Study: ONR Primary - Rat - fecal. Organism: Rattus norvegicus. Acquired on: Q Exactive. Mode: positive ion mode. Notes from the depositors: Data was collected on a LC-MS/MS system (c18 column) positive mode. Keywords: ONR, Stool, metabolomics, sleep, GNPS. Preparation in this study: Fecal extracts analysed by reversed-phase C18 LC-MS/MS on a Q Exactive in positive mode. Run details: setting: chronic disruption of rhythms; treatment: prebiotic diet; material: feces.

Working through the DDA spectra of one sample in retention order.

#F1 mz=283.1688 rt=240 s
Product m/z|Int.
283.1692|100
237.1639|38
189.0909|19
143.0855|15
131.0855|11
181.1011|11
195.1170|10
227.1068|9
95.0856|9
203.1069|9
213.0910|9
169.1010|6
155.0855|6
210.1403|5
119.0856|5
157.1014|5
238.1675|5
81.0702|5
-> Ion formula C19H23O2+; adduct and structure open. Estimated probability 0.90.
Fragment ions: m/z 283.1692 C19H23O2+ (precursor); m/z 237.1639 C18H21+ (loss of CH2O2); m/z 227.1068 C15H15O2+ (loss of C4H8); m/z 213.0910 C14H13O2+ (loss of C5H10); m/z 210.1403 C16H18+•; m/z 203.1069 C13H15O2+ (loss of C6H8); m/z 195.1170 C15H15+ (loss of C4H8O2); m/z 189.0909 C12H13O2+ (loss of C7H10); m/z 181.1011 C14H13+ (loss of C5H10O2); m/z 169.1010 C13H13+ (loss of C6H10O2); m/z 157.1014 C12H13+ (loss of C7H10O2); m/z 155.0855 C12H11+ (loss of C7H12O2); m/z 143.0855 C11H11+ (loss of C8H12O2); m/z 131.0855 C10H11+ (loss of C9H12O2); m/z 119.0856 C9H11+ (loss of C10H12O2); m/z 95.0856 C7H11+ (loss of C12H12O2); m/z 81.0702 C6H9+

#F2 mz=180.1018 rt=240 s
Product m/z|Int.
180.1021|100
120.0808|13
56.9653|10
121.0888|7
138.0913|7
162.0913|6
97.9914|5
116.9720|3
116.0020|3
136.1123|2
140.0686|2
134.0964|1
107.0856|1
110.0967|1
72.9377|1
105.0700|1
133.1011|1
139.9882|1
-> Ion formula C10H14NO2+; adduct and structure open. Estimated probability 0.99.
Fragment ions: m/z 180.1021 C10H14NO2+ (precursor); m/z 162.0913 C10H12NO+ (loss of H2O); m/z 138.0913 C8H12NO+ (loss of C2H2O); m/z 136.1123 C9H14N+ (loss of CO2); m/z 134.0964 C9H12N+ (loss of CH2O2); m/z 121.0888 C8H11N+•; m/z 120.0808 C8H10N+ (loss of C2H4O2); m/z 110.0967 C7H12N+ (loss of C3H2O2); m/z 107.0856 C8H11+ (loss of C2H3NO2); m/z 105.0700 C8H9+ (loss of C2H5NO2)

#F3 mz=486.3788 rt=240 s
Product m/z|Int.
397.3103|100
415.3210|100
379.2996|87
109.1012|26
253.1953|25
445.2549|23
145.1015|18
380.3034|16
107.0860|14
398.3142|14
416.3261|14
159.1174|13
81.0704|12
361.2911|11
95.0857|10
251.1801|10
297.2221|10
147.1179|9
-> Likely formula C27H48O6 ([M+NH4]+, ion C27H52NO6+). Class: Steroids and steroid derivatives. Estimated probability 0.99.
Fragment ions: m/z 415.3210 C27H43O3+ (loss of H9NO3); m/z 397.3103 C27H41O2+ (loss of H11NO4); m/z 253.1953 C19H25+; m/z 251.1801 C19H23+; m/z 159.1174 C12H15+; m/z 147.1179 C11H15+; m/z 145.1015 C11H13+; m/z 109.1012 C8H13+; m/z 107.0860 C8H11+; m/z 95.0857 C7H11+; m/z 81.0704 C6H9+

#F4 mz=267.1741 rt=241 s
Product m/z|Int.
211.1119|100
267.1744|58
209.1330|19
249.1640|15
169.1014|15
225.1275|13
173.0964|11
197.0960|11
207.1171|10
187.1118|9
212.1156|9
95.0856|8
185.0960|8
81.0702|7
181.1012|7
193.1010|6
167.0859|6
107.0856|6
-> Ion formula C19H23O+; adduct and structure open. Estimated probability 0.99.
Fragment ions: m/z 267.1744 C19H23O+ (precursor); m/z 249.1640 C19H21+ (loss of H2O); m/z 225.1275 C16H17O+ (loss of C3H6); m/z 211.1119 C15H15O+ (loss of C4H8); m/z 209.1330 C16H17+ (loss of C3H6O); m/z 207.1171 C16H15+ (loss of C3H8O); m/z 197.0960 C14H13O+ (loss of C5H10); m/z 193.1010 C15H13+ (loss of C4H10O); m/z 187.1118 C13H15O+ (loss of C6H8); m/z 185.0960 C13H13O+ (loss of C6H10); m/z 181.1012 C14H13+ (loss of C5H10O); m/z 173.0964 C12H13O+ (loss of C7H10); m/z 169.1014 C13H13+ (loss of C6H10O); m/z 167.0859 C13H11+ (loss of C6H12O); m/z 107.0856 C8H11+ (loss of C11H12O); m/z 95.0856 C7H11+ (loss of C12H12O); m/z 81.0702 C6H9+ (loss of C13H14O)

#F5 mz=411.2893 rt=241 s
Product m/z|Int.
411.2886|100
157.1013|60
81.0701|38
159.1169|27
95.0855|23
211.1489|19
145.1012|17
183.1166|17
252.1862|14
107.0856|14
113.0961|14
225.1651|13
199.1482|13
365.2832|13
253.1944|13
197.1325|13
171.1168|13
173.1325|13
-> Ion formula C27H39O3+; adduct and structure open. Estimated probability 1.00.
Fragment ions: m/z 411.2886 C27H39O3+ (precursor); m/z 365.2832 C26H37O+ (loss of CH2O2); m/z 253.1944 C19H25+ (loss of C8H14O3); m/z 211.1489 C16H19+; m/z 199.1482 C15H19+; m/z 197.1325 C15H17+; m/z 183.1166 C14H15+; m/z 173.1325 C13H17+; m/z 171.1168 C13H15+; m/z 159.1169 C12H15+; m/z 157.1013 C12H13+; m/z 145.1012 C11H13+; m/z 113.0961 C7H13O+; m/z 107.0856 C8H11+; m/z 95.0855 C7H11+; m/z 81.0701 C6H9+

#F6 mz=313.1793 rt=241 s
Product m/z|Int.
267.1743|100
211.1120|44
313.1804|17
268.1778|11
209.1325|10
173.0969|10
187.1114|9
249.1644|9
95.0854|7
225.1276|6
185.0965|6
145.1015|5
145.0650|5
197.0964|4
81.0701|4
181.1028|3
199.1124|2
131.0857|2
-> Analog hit: 7-hydroxy-1,4a-dimethyl-9-oxo-7-propan-2-yl-2,3,4,4b,5,6,10,10a-octahydrophenanthrene-1-carboxylic acid | CC(C)C1(O)C=C2C(=O)CC3C(C)(C(=O)O)CCCC3(C)C2CC1 | [M+H-H2O]+ | delta -4.0313 | -H4. 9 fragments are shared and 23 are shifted. That gives C20H25O3+. The formula is firmer than the structure.
Fragment ions: m/z 313.1804 C20H25O3+ (precursor); m/z 267.1743 C19H23O+ (loss of CH2O2); m/z 249.1644 C19H21+ (loss of CH2O2 + H2O); m/z 225.1276 C16H17O+ (loss of C4H8O2); m/z 211.1120 C15H15O+ (loss of C5H10O2); m/z 209.1325 C16H17+ (loss of C4H8O3); m/z 197.0964 C14H13O+ (loss of C6H12O2); m/z 185.0965 C13H13O+ (loss of C7H12O2); m/z 145.1015 C11H13+ (loss of C9H12O3); m/z 145.0650 C10H9O+ (loss of C10H16O2); m/z 131.0857 C10H11+ (loss of C10H14O3); m/z 95.0854 C7H11+; m/z 81.0701 C6H9+

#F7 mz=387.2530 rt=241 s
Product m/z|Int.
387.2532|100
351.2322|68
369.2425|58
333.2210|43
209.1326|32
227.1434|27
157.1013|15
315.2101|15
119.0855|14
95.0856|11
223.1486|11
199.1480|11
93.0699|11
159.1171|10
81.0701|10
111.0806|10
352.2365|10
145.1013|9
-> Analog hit: 3alpha,6beta,7beta,12alpha-Tetrahydroxy-5beta-cholan-24-oic Acid | CC(CCC(=O)O)C1CCC2C3C(O)C(O)C4CC(O)CCC4(C)C3CC(O)C12C | [M+H-2H2O]+ | delta -2.0157 | -H2. (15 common, 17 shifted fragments) That gives C24H35O4+. The formula is firmer than the structure.
Fragment ions: m/z 387.2532 C24H35O4+ (precursor); m/z 369.2425 C24H33O3+ (loss of H2O); m/z 351.2322 C24H31O2+ (loss of 2 H2O); m/z 333.2210 C24H29O+ (loss of 3 H2O); m/z 315.2101 C24H27+ (loss of H8O4); m/z 227.1434 C16H19O+ (loss of C8H16O3); m/z 223.1486 C17H19+ (loss of C7H16O4); m/z 209.1326 C16H17+ (loss of C8H18O4); m/z 199.1480 C15H19+ (loss of C9H16O4); m/z 159.1171 C12H15+; m/z 157.1013 C12H13+; m/z 145.1013 C11H13+; m/z 119.0855 C9H11+; m/z 95.0856 C7H11+; m/z 93.0699 C7H9+

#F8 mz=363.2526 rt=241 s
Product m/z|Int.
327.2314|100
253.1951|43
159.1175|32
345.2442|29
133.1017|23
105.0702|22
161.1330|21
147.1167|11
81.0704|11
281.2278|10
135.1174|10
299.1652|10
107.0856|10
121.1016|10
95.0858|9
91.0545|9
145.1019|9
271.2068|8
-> Likely formula C22H34O4 ([M+H]+, ion C22H35O4+). Class: Steroids and steroid derivatives. Estimated probability 0.83.
Candidates, with the chance of each: Dinorhyocholic acid, CC(C(=O)O)C1CCC2C3C(O)C(O)C4CC(O)CCC4(C)C3CCC12C as [M+H-H2O]+ 0.12; CC1C(=O)OC2CC3C4CCC5CC(O)C(O)CC5(C)C4CCC3(C)C21 as [M+H]+ 0.09; CC(C(=O)O)C1CCC2C3CCC4CC(O)CCC4(C)C3C(=O)CC12C as [M+H]+ 0.08; Dinoravicholic acid, CC(C(=O)O)C1C(O)CC2C3C(O)CC4CC(O)CCC4(C)C3CCC21C as [M+H-H2O]+ 0.07; something else 0.64
Fragment ions: m/z 345.2442 C22H33O3+ (loss of H2O); m/z 327.2314 C22H31O2+ (loss of 2 H2O); m/z 281.2278 C21H29+ (loss of CH6O4); m/z 271.2068 C19H27O+ (loss of C3H8O3); m/z 253.1951 C19H25+ (loss of C3H10O4); m/z 161.1330 C12H17+; m/z 159.1175 C12H15+; m/z 147.1167 C11H15+; m/z 145.1019 C11H13+; m/z 135.1174 C10H15+; m/z 133.1017 C10H13+; m/z 121.1016 C9H13+; m/z 107.0856 C8H11+; m/z 105.0702 C8H9+; m/z 95.0858 C7H11+; m/z 91.0545 C7H7+; m/z 81.0704 C6H9+

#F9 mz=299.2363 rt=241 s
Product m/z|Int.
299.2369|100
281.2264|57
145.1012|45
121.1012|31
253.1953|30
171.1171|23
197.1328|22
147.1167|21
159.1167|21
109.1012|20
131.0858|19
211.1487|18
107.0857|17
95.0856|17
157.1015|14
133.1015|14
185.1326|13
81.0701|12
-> Ion formula C21H31O+; adduct and structure open. Estimated probability 1.00.
Fragment ions: m/z 299.2369 C21H31O+ (precursor); m/z 281.2264 C21H29+ (loss of H2O); m/z 253.1953 C19H25+ (loss of C2H6O); m/z 211.1487 C16H19+ (loss of C5H12O); m/z 197.1328 C15H17+ (loss of C6H14O); m/z 185.1326 C14H17+ (loss of C7H14O); m/z 171.1171 C13H15+ (loss of C8H16O); m/z 159.1167 C12H15+ (loss of C9H16O); m/z 157.1015 C12H13+ (loss of C9H18O); m/z 147.1167 C11H15+ (loss of C10H16O); m/z 145.1012 C11H13+ (loss of C10H18O); m/z 133.1015 C10H13+ (loss of C11H18O); m/z 131.0858 C10H11+ (loss of C11H20O); m/z 121.1012 C9H13+ (loss of C12H18O); m/z 109.1012 C8H13+ (loss of C13H18O); m/z 107.0857 C8H11+ (loss of C13H20O); m/z 95.0856 C7H11+; m/z 81.0701 C6H9+

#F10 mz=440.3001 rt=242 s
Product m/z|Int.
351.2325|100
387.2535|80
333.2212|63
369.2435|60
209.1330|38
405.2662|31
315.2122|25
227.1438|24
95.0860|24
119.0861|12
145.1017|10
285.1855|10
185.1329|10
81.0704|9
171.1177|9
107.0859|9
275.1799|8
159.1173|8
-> Likely formula C24H38O6 ([M+NH4]+, ion C24H42NO6+). Class: Steroids and steroid derivatives. Estimated probability 0.97.
Candidates for C24H38O6 [M+NH4]+, with the chance of each: CC(CCC(=O)O)C1CCC2C3C(=O)C(O)C4CC(O)CCC4(C)C3CC(O)C12C 0.15; CC(CCC(=O)O)C1CCC2C3C(O)CC4CC(=O)C(O)CC4(C)C3CC(O)C12C 0.03; something else 0.82
Fragment ions: m/z 387.2535 C24H35O4+ (loss of 2 H2O + NH3); m/z 369.2435 C24H33O3+ (loss of H9NO3); m/z 351.2325 C24H31O2+ (loss of H11NO4); m/z 227.1438 C16H19O+; m/z 209.1330 C16H17+; m/z 185.1329 C14H17+; m/z 171.1177 C13H15+; m/z 159.1173 C12H15+; m/z 145.1017 C11H13+; m/z 119.0861 C9H11+; m/z 107.0859 C8H11+; m/z 95.0860 C7H11+; m/z 81.0704 C6H9+

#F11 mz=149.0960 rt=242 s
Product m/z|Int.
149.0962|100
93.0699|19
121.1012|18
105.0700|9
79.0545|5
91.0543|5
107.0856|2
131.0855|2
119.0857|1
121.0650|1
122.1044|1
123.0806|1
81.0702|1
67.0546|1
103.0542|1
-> Ion formula C10H13O+; adduct and structure open. Estimated probability 1.00.
Fragment ions: m/z 149.0962 C10H13O+ (precursor); m/z 131.0855 C10H11+ (loss of H2O); m/z 123.0806 C8H11O+ (loss of C2H2); m/z 121.1012 C9H13+ (loss of CO); m/z 121.0650 C8H9O+ (loss of C2H4); m/z 119.0857 C9H11+ (loss of CH2O); m/z 107.0856 C8H11+ (loss of C2H2O); m/z 105.0700 C8H9+ (loss of C2H4O); m/z 93.0699 C7H9+ (loss of C3H4O); m/z 91.0543 C7H7+ (loss of C3H6O); m/z 79.0545 C6H7+ (loss of C4H6O)

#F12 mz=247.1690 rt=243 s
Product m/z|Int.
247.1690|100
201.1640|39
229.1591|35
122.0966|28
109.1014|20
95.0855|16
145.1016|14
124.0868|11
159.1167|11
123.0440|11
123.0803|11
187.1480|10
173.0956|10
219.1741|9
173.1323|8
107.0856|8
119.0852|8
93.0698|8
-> Ion formula C16H23O2+; adduct and structure open. Estimated probability 0.99.
Fragment ions: m/z 247.1690 C16H23O2+ (precursor); m/z 229.1591 C16H21O+ (loss of H2O); m/z 219.1741 C15H23O+ (loss of CO); m/z 201.1640 C15H21+ (loss of CH2O2); m/z 187.1480 C14H19+ (loss of C2H4O2); m/z 173.1323 C13H17+ (loss of C3H6O2); m/z 173.0956 C12H13O+ (loss of C4H10O); m/z 159.1167 C12H15+ (loss of C4H8O2); m/z 145.1016 C11H13+ (loss of C5H10O2); m/z 123.0803 C8H11O+ (loss of C8H12O); m/z 123.0440 C7H7O2+ (loss of C9H16); m/z 119.0852 C9H11+ (loss of C7H12O2); m/z 109.1014 C8H13+ (loss of C8H10O2); m/z 107.0856 C8H11+ (loss of C8H12O2); m/z 95.0855 C7H11+ (loss of C9H12O2); m/z 93.0698 C7H9+ (loss of C9H14O2)

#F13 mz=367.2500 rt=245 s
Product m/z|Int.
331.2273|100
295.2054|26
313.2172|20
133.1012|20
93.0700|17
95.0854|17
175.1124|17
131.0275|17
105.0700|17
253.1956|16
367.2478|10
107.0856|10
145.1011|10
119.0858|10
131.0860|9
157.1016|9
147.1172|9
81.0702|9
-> Likely formula C21H34O5 ([M+H]+, ion C21H35O5+). Class: Steroids and steroid derivatives. Estimated probability 0.95.
Candidates for C21H34O5 [M+H]+, with the chance of each: Cortolone, CC12CCC(O)CC1CCC1C2C(=O)CC2(C)C1CCC2(O)C(O)CO 0.25; CC12CC(=O)C3C(CCC4C(O)C(O)CCC43C)C1CCC2C(O)CO (in silico) 0.03; something else 0.72
Fragment ions: m/z 367.2478 C21H35O5+ (precursor); m/z 331.2273 C21H31O3+ (loss of 2 H2O); m/z 313.2172 C21H29O2+ (loss of 3 H2O); m/z 295.2054 C21H27O+ (loss of H8O4); m/z 253.1956 C19H25+ (loss of C2H10O5); m/z 175.1124 C12H15O+ (loss of C9H20O4); m/z 157.1016 C12H13+; m/z 147.1172 C11H15+; m/z 145.1011 C11H13+; m/z 133.1012 C10H13+; m/z 131.0860 C10H11+; m/z 119.0858 C9H11+; m/z 107.0856 C8H11+; m/z 105.0700 C8H9+; m/z 95.0854 C7H11+; m/z 93.0700 C7H9+; m/z 81.0702 C6H9+

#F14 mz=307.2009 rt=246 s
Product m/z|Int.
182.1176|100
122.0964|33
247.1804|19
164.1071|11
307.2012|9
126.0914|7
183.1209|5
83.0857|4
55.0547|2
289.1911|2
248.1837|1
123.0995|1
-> Ion formula probably C17H27N2O3+. Estimated probability 0.51.
Fragment ions: m/z 307.2012 C17H27N2O3+ (precursor); m/z 247.1804 C15H23N2O+ (loss of C2H4O2); m/z 182.1176 C10H16NO2+ (loss of C7H11NO); m/z 164.1071 C10H14NO+ (loss of C7H13NO2); m/z 126.0914 C7H12NO+ (loss of C10H15NO2); m/z 122.0964 C8H12N+ (loss of C9H15NO3); m/z 83.0857 C6H11+

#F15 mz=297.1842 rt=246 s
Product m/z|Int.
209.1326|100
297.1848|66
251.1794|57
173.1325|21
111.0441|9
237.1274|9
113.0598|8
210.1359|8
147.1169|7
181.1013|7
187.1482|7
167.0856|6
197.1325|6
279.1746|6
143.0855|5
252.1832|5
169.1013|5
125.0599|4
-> Likely formula C20H24O2 ([M+H]+, ion C20H25O2+). Estimated probability 0.95.
Candidates for C20H24O2 [M+H]+, with the chance of each: CC(C)c1ccc2c(c1)CCC1C3=C(CCC21C)C(=O)OC3 0.44; something else 0.56
Fragment ions: m/z 297.1848 C20H25O2+ (precursor); m/z 279.1746 C20H23O+ (loss of H2O); m/z 251.1794 C19H23+ (loss of CH2O2); m/z 237.1274 C17H17O+ (loss of C3H8O); m/z 209.1326 C16H17+ (loss of C4H8O2); m/z 197.1325 C15H17+ (loss of C5H8O2); m/z 187.1482 C14H19+ (loss of C6H6O2); m/z 181.1013 C14H13+ (loss of C6H12O2); m/z 173.1325 C13H17+ (loss of C7H8O2); m/z 169.1013 C13H13+ (loss of C7H12O2); m/z 167.0856 C13H11+ (loss of C7H14O2); m/z 147.1169 C11H15+ (loss of C9H10O2); m/z 143.0855 C11H11+ (loss of C9H14O2); m/z 125.0599 C7H9O2+ (loss of C13H16); m/z 113.0598 C6H9O2+ (loss of C14H16); m/z 111.0441 C6H7O2+ (loss of C14H18)

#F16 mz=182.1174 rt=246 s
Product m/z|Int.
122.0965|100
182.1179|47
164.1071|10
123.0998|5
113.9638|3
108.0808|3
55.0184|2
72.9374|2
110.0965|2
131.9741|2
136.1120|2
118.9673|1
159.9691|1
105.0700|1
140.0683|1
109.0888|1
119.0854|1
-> Ion formula C10H16NO2+; adduct and structure open. Estimated probability 1.00.
Fragment ions: m/z 182.1179 C10H16NO2+ (precursor); m/z 164.1071 C10H14NO+ (loss of H2O); m/z 122.0965 C8H12N+ (loss of C2H4O2)

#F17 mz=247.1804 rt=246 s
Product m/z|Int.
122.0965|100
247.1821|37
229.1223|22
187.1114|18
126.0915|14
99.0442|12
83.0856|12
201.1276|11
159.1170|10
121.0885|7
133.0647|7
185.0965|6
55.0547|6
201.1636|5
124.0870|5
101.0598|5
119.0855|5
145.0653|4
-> Ion formula C15H23N2O+; adduct and structure open. Estimated probability 0.98.
Fragment ions: m/z 247.1821 C15H23N2O+ (precursor); m/z 201.1276 C14H17O+ (loss of CH6N2); m/z 187.1114 C13H15O+ (loss of C2H8N2); m/z 159.1170 C12H15+ (loss of C3H8N2O); m/z 145.0653 C10H9O+ (loss of C5H14N2); m/z 133.0647 C9H9O+ (loss of C6H14N2); m/z 126.0915 C7H12NO+ (loss of C8H11N); m/z 122.0965 C8H12N+ (loss of C7H11NO); m/z 119.0855 C9H11+ (loss of C6H12N2O); m/z 83.0856 C6H11+ (loss of C9H12N2O); m/z 55.0547 C4H7+ (loss of C11H16N2O)

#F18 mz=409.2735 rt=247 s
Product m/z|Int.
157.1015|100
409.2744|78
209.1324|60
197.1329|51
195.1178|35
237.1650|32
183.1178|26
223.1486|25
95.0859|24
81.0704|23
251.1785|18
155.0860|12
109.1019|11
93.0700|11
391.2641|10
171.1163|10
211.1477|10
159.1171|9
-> Ion formula C27H37O3+; adduct and structure open. Estimated probability 0.98.
Fragment ions: m/z 409.2744 C27H37O3+ (precursor); m/z 391.2641 C27H35O2+ (loss of H2O); m/z 251.1785 C19H23+ (loss of C8H14O3); m/z 237.1650 C18H21+ (loss of C9H16O3); m/z 223.1486 C17H19+ (loss of C10H18O3); m/z 211.1477 C16H19+ (loss of C11H18O3); m/z 209.1324 C16H17+; m/z 197.1329 C15H17+; m/z 195.1178 C15H15+; m/z 183.1178 C14H15+; m/z 171.1163 C13H15+; m/z 159.1171 C12H15+; m/z 157.1015 C12H13+; m/z 155.0860 C12H11+; m/z 109.1019 C8H13+; m/z 95.0859 C7H11+; m/z 93.0700 C7H9+; m/z 81.0704 C6H9+

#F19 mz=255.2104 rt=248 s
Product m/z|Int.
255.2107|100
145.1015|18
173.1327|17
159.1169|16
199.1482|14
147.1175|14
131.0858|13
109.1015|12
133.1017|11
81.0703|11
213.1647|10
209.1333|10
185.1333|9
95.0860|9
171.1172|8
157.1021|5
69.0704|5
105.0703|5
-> Ion formula C19H27+; adduct and structure open. Estimated probability 1.00.
Fragment ions: m/z 255.2107 C19H27+ (precursor); m/z 213.1647 C16H21+ (loss of C3H6); m/z 199.1482 C15H19+ (loss of C4H8); m/z 185.1333 C14H17+ (loss of C5H10); m/z 173.1327 C13H17+ (loss of C6H10); m/z 171.1172 C13H15+ (loss of C6H12); m/z 159.1169 C12H15+ (loss of C7H12); m/z 157.1021 C12H13+ (loss of C7H14); m/z 147.1175 C11H15+ (loss of C8H12); m/z 145.1015 C11H13+ (loss of C8H14); m/z 133.1017 C10H13+ (loss of C9H14); m/z 131.0858 C10H11+ (loss of C9H16); m/z 109.1015 C8H13+ (loss of C11H14); m/z 105.0703 C8H9+ (loss of C11H18); m/z 95.0860 C7H11+ (loss of C12H16); m/z 81.0703 C6H9+ (loss of C13H18); m/z 69.0704 C5H9+ (loss of C14H18)

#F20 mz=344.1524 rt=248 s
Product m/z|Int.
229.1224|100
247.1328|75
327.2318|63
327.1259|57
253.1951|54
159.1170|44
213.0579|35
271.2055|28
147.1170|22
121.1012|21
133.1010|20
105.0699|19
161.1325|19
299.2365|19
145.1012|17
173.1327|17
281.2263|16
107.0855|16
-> Likely formula C16H22O5S ([M+NH4]+, ion C16H26NO5S+). Estimated probability 0.96.
Fragment ions: m/z 327.1259 C16H23O5S+ (loss of NH3); m/z 247.1328 C15H19O3+ (loss of CH7NO2S); m/z 229.1224 C15H17O2+ (loss of CH9NO3S); m/z 213.0579 C10H13O3S+ (loss of C6H13NO2); m/z 173.1327 C13H17+ (loss of C3H9NO5S); m/z 161.1325 C12H17+ (loss of C4H9NO5S); m/z 159.1170 C12H15+ (loss of C4H11NO5S); m/z 147.1170 C11H15+ (loss of C5H11NO5S); m/z 145.1012 C11H13+ (loss of C5H13NO5S); m/z 133.1010 C10H13+; m/z 121.1012 C9H13+; m/z 107.0855 C8H11+; m/z 105.0699 C8H9+

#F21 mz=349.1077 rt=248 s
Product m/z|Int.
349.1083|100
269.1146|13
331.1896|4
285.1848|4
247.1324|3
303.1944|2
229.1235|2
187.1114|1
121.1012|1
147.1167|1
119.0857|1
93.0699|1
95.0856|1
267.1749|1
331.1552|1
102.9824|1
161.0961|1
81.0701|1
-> Likely formula C16H22O5S ([M+Na]+, ion C16H22NaO5S+). Estimated probability 0.93.
Fragment ions: m/z 349.1083 C16H22NaO5S+ (precursor); m/z 269.1146 C15H18NaO3+ (loss of CH4O2S); m/z 247.1324 C15H19O3+ (loss of CH3NaO2S); m/z 187.1114 C13H15O+ (loss of C3H7NaO4S); m/z 161.0961 C11H13O+ (loss of C5H9NaO4S); m/z 147.1167 C11H15+; m/z 121.1012 C9H13+; m/z 119.0857 C9H11+; m/z 102.9824 CH4NaO2S+; m/z 95.0856 C7H11+; m/z 93.0699 C7H9+; m/z 81.0701 C6H9+

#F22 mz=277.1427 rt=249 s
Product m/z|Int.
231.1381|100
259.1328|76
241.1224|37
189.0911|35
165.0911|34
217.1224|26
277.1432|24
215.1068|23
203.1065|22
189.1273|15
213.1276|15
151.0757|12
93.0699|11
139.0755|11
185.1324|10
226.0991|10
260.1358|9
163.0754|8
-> Likely formula C16H20O4 ([M+H]+, ion C16H21O4+). Estimated probability 0.85.
Candidates, with the chance of each: CC1=C(C)C(=O)C(CCC2(C)CCC(=O)O2)=C(C)C1=O as [M+H]+ 0.21; CC(=CCC1=C(C)C(=O)C(C)=C(C)C1=O)CCC(=O)O as [M+H]+ 0.16; Tocopheronic acid, CC1=C(C)C(=O)C(CCC(C)(O)CCC(=O)O)=C(C)C1=O as [M+H-H2O]+ 0.07; something else 0.56
Fragment ions: m/z 277.1432 C16H21O4+ (precursor); m/z 259.1328 C16H19O3+ (loss of H2O); m/z 241.1224 C16H17O2+ (loss of 2 H2O); m/z 231.1381 C15H19O2+ (loss of CH2O2); m/z 217.1224 C14H17O2+ (loss of C2H4O2); m/z 215.1068 C14H15O2+ (loss of C2H6O2); m/z 213.1276 C15H17O+ (loss of CH2O2 + H2O); m/z 203.1065 C13H15O2+ (loss of C3H6O2); m/z 189.1273 C13H17O+ (loss of C3H4O3); m/z 189.0911 C12H13O2+ (loss of C4H8O2); m/z 185.1324 C14H17+ (loss of C2H4O4); m/z 165.0911 C10H13O2+ (loss of C6H8O2); m/z 163.0754 C10H11O2+ (loss of C6H10O2); m/z 151.0757 C9H11O2+ (loss of C7H10O2); m/z 139.0755 C8H11O2+ (loss of C8H10O2); m/z 93.0699 C7H9+ (loss of C9H12O4)

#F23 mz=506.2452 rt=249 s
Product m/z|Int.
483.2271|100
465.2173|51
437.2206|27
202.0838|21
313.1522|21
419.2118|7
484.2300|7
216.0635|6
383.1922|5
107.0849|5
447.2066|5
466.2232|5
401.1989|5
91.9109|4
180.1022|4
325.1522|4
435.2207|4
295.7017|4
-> No confident match or formula.

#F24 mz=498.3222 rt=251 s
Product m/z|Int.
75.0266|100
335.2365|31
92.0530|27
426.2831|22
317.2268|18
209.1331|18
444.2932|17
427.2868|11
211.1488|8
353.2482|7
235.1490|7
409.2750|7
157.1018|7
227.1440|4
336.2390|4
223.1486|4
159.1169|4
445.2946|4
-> Likely formula C27H47NO5S ([M+H]+, ion C27H48NO5S+). Estimated probability 0.97.
Candidates for C27H47NO5S [M+H]+, with the chance of each: CSCCNC(=O)CCC(C)C1CCC2C3C(O)C(O)C4CC(O)CCC4(C)C3CC(O)C12C (in silico) 0.14; CSCCNC(=O)CCC(C)C1CCC2C3C(O)CC4(O)CC(O)CCC4(C)C3CC(O)C12C (in silico) 0.03; something else 0.83
Fragment ions: m/z 444.2932 C27H42NO2S+ (loss of 3 H2O); m/z 426.2831 C27H40NOS+ (loss of H8O4); m/z 353.2482 C24H33O2+ (loss of C3H15NO3S); m/z 335.2365 C24H31O+ (loss of C3H17NO4S); m/z 317.2268 C24H29+ (loss of C3H19NO5S); m/z 235.1490 C18H19+; m/z 227.1440 C16H19O+; m/z 211.1488 C16H19+; m/z 209.1331 C16H17+; m/z 157.1018 C12H13+; m/z 92.0530 C3H10NS+; m/z 75.0266 C3H7S+

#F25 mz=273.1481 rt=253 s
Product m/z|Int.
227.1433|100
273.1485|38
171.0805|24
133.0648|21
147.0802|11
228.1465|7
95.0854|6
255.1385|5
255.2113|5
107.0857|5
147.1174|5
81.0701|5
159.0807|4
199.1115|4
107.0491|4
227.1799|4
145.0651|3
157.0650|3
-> Likely formula C17H20O3 ([M+H]+, ion C17H21O3+). Estimated probability 0.86.
Candidates for C17H20O3 [M+H]+, with the chance of each: CC1(C(=O)O)CCCC2(C)c3ccccc3C(=O)CC12 0.12; CC12CCC3c4ccc(O)cc4CCC3C1COC2=O 0.11; something else 0.77
Fragment ions: m/z 273.1485 C17H21O3+ (precursor); m/z 255.1385 C17H19O2+ (loss of H2O); m/z 227.1433 C16H19O+ (loss of CH2O2); m/z 199.1115 C14H15O+ (loss of C3H6O2); m/z 171.0805 C12H11O+ (loss of C5H10O2); m/z 159.0807 C11H11O+ (loss of C6H10O2); m/z 147.1174 C11H15+ (loss of C6H6O3); m/z 147.0802 C10H11O+ (loss of C7H10O2); m/z 133.0648 C9H9O+ (loss of C8H12O2); m/z 107.0857 C8H11+ (loss of C9H10O3); m/z 95.0854 C7H11+ (loss of C10H10O3); m/z 81.0701 C6H9+ (loss of C11H12O3)

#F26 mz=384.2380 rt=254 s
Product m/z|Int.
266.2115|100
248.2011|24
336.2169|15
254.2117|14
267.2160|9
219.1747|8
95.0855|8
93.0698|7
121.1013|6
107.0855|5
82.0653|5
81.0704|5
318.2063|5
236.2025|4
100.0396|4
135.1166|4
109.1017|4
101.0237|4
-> Ion formula probably C20H34NO6+. Estimated probability 0.76.
Fragment ions: m/z 336.2169 C19H30NO4+ (loss of CH4O2); m/z 318.2063 C19H28NO3+ (loss of CH6O3); m/z 266.2115 C16H28NO2+ (loss of C4H6O4); m/z 254.2117 C15H28NO2+ (loss of C5H6O4); m/z 248.2011 C16H26NO+ (loss of C4H8O5); m/z 219.1747 C15H23O+ (loss of C5H11NO5); m/z 135.1166 C10H15+; m/z 121.1013 C9H13+; m/z 107.0855 C8H11+; m/z 100.0396 C4H6NO2+; m/z 95.0855 C7H11+; m/z 93.0698 C7H9+; m/z 82.0653 C5H8N+; m/z 81.0704 C6H9+

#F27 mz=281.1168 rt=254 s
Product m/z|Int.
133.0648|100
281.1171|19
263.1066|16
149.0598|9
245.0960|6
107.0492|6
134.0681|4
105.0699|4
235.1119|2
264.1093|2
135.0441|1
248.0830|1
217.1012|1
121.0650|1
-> Ion formula C18H17O3+; adduct and structure open. Class: Furanoid lignans. Estimated probability 0.98.
Candidates for C18H18O4 [M+H-H2O]+, with the chance of each: Enterolactone, O=C1OCC(Cc2cccc(O)c2)C1Cc1cccc(O)c1 0.30; something else 0.70
Fragment ions: m/z 281.1171 C18H17O3+ (precursor); m/z 263.1066 C18H15O2+ (loss of H2O); m/z 245.0960 C18H13O+ (loss of 2 H2O); m/z 149.0598 C9H9O2+ (loss of C9H8O); m/z 133.0648 C9H9O+ (loss of C9H8O2); m/z 107.0492 C7H7O+ (loss of C11H10O2)

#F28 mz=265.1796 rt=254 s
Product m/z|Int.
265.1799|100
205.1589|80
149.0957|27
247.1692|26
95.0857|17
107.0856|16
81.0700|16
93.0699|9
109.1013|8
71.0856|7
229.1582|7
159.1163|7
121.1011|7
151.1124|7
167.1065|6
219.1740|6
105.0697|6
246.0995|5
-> Ion formula C16H25O3+; adduct and structure open. Estimated probability 1.00.
Fragment ions: m/z 265.1799 C16H25O3+ (precursor); m/z 247.1692 C16H23O2+ (loss of H2O); m/z 229.1582 C16H21O+ (loss of 2 H2O); m/z 219.1740 C15H23O+ (loss of CH2O2); m/z 205.1589 C14H21O+ (loss of C2H4O2); m/z 167.1065 C10H15O2+ (loss of C6H10O); m/z 159.1163 C12H15+ (loss of C4H10O3); m/z 151.1124 C10H15O+ (loss of C6H10O2); m/z 149.0957 C10H13O+ (loss of C6H12O2); m/z 121.1011 C9H13+ (loss of C7H12O3); m/z 109.1013 C8H13+ (loss of C8H12O3); m/z 107.0856 C8H11+ (loss of C8H14O3); m/z 105.0697 C8H9+ (loss of C8H16O3); m/z 95.0857 C7H11+ (loss of C9H14O3); m/z 93.0699 C7H9+ (loss of C9H16O3); m/z 81.0700 C6H9+ (loss of C10H16O3); m/z 71.0856 C5H11+ (loss of C11H14O3)

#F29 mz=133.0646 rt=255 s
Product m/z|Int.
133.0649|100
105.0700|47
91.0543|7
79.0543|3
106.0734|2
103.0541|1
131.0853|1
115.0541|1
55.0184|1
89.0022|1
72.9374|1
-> Ion formula C9H9O+; adduct and structure open. Estimated probability 1.00.
Fragment ions: m/z 133.0649 C9H9O+ (precursor); m/z 105.0700 C8H9+ (loss of CO); m/z 91.0543 C7H7+ (loss of C2H2O); m/z 79.0543 C6H7+ (loss of C3H2O)
